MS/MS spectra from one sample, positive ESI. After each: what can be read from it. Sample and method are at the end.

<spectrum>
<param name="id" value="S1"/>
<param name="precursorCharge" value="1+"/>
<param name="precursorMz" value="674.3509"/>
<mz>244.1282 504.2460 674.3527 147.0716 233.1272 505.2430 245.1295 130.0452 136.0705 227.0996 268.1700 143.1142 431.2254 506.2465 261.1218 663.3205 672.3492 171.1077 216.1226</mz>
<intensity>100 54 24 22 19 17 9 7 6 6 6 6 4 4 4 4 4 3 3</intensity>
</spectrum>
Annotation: Ion C32H48N7O9+, likely [M+H]+ of C32H47N7O9; structure open. Estimated probability 0.96. It comes off at 2.3 min.
Ranked candidates for C32H47N7O9 [M+H]+: CC(N)C(=O)NC(C(=O)N1CCCC1C(=O)NC(Cc1ccc(O)cc1)C(=O)N1CCCC1C(=O)NC(CCC(N)=O)C(=O)O)C(C)C, p=51%; other, p=49%
Peak assignments: 136.0705 C3H10N3O3+; 233.1272 C13H17N2O2+

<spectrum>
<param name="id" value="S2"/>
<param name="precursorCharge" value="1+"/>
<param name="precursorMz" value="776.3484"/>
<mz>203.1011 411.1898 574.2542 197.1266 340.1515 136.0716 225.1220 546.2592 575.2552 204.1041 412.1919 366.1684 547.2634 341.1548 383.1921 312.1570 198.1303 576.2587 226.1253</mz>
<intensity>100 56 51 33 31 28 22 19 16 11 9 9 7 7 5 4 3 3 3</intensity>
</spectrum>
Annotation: Ion C35H50N7O13+, likely [M+H]+ of C35H49N7O13; structure open. Likely class: Polypeptides. Estimated probability 0.95. It comes off at 2.5 min.
Peak assignments: 136.0716 C3H10N3O3+; 203.1011 C8H15N2O4+; 225.1220 C11H17N2O3+; 574.2542 C32H36N3O7+

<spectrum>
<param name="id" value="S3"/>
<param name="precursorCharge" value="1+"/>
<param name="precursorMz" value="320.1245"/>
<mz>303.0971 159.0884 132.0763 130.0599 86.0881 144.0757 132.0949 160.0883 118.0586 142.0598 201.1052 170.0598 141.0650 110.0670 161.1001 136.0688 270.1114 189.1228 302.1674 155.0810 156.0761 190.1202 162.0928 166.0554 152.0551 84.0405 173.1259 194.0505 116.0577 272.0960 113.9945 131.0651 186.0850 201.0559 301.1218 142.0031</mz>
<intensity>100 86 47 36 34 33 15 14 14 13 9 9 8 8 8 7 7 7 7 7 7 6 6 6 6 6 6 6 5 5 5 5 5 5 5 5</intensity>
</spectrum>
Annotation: Ion C15H18N3O5+, likely [M+H]+ of C15H17N3O5; structure open. Likely class: Carboxylic acids and derivatives. Estimated probability 0.95. It comes off at 0.7 min.
Ranked candidates for C15H17N3O5 [M+H]+: Tryptophyl-Aspartate, NC(Cc1c[nH]c2ccccc12)C(=O)NC(CC(=O)O)C(=O)O, p=38%; CC(NC(=O)C(N)Cc1c[nH]c2ccccc12)(C(=O)O)C(=O)O (in silico), p=5%; other, p=57%
Peak assignments: 130.0599 C4H8N3O2+; 132.0763 C4H10N3O2+; 141.0650 C6H9N2O2+; 142.0598 C5H8N3O2+; 144.0757 C5H10N3O2+; 152.0551 C4H10NO5+; 155.0810 C7H11N2O2+; 156.0761 C6H10N3O2+; 160.0883 C11H12O+•; 170.0598 C11H8NO+; 303.0971 C15H15N2O5+

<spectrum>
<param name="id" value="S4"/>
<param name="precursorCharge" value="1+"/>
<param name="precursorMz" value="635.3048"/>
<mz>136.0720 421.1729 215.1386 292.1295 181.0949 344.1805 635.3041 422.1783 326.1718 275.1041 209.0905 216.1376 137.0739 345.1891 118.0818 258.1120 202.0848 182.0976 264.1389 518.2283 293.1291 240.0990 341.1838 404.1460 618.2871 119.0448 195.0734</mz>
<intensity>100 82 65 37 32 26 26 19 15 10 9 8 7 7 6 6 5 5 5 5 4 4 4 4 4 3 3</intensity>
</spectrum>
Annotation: Ion C29H43N6O10+, likely [M+H]+ of C29H42N6O10; structure open. Likely class: Carboxylic acids and derivatives. Estimated probability 0.97. It comes off at 2.3 min.
Ranked candidates for C29H42N6O10 [M+H]+: CC(C)C(NC(=O)C1CCCN1C(=O)C(CCC(=O)O)NC(=O)C(CCC(N)=O)NC(=O)C(N)Cc1ccc(O)cc1)C(=O)O (in silico), p=23%; other, p=77%
Peak assignments: 136.0720 C3H10N3O3+; 202.0848 C12H12NO2+; 209.0905 C10H13N2O3+; 215.1386 C10H19N2O3+; 216.1376 C14H18NO+; 258.1120 C15H16NO3+; 264.1389 C18H18NO+; 292.1295 C14H18N3O4+; 293.1291 C18H17N2O2+; 344.1805 C15H26N3O6+; 421.1729 C19H25N4O7+; 635.3041 C29H43N6O10+ precursor

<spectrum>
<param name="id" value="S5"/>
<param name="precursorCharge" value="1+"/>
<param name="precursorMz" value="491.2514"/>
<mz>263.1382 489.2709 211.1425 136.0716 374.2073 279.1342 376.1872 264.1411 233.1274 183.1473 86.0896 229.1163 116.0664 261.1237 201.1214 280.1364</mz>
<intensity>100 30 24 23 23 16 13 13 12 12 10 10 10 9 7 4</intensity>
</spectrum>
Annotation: Ion C24H35N4O7+, likely [M+H]+ of C24H34N4O7; structure open. Estimated probability 0.96. It comes off at 2.5 min.
Ranked candidates for C24H34N4O7 [M+H]+: CC(C)C(NC(=O)C(N)CCC(=O)O)C(=O)N1CCCC1C(=O)NC(Cc1ccccc1)C(=O)O (in silico), p=10%; CCC(C)C(NC(=O)C(N)CC(=O)O)C(=O)N1CCCC1C(=O)NC(Cc1ccccc1)C(=O)O, p=7%; other, p=83%
Peak assignments: 136.0716 C3H10N3O3+; 183.1473 C10H19N2O+; 201.1214 C9H17N2O3+; 211.1425 C11H19N2O2+; 229.1163 C10H17N2O4+; 233.1274 C13H17N2O2+; 261.1237 C14H17N2O3+; 263.1382 C14H19N2O3+; 279.1342 C14H19N2O4+; 374.2073 C20H28N3O4+; 376.1872 C19H26N3O5+

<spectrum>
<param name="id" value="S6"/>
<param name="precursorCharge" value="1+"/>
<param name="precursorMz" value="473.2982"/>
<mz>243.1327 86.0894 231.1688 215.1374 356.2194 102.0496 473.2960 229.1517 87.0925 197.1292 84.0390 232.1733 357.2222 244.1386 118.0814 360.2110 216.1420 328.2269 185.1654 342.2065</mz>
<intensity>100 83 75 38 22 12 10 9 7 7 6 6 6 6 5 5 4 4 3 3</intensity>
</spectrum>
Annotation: Ion C22H41N4O7+, likely [M+H]+ of C22H40N4O7; structure open. Estimated probability 0.96. It comes off at 2.6 min.
Peak assignments: 197.1292 C10H17N2O2+; 215.1374 C10H19N2O3+; 231.1688 C11H23N2O3+; 243.1327 C11H19N2O4+; 360.2110 C16H30N3O6+

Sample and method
Study organism: Homo sapiens
Instrument: maXis
Preparation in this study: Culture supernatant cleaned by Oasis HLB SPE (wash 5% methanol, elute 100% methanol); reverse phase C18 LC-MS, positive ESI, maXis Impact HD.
This injection: extract: SPE, 100% methanol elution; method: C18 reverse phase, positive ESI, maXis Impact HD; medium: tryptic soy broth; material: culture supernatant; strain: Neisseria sp. F0314; setting: aerobic
Study: HMP cultures full set
Keywords: bacteria, cultures, gut
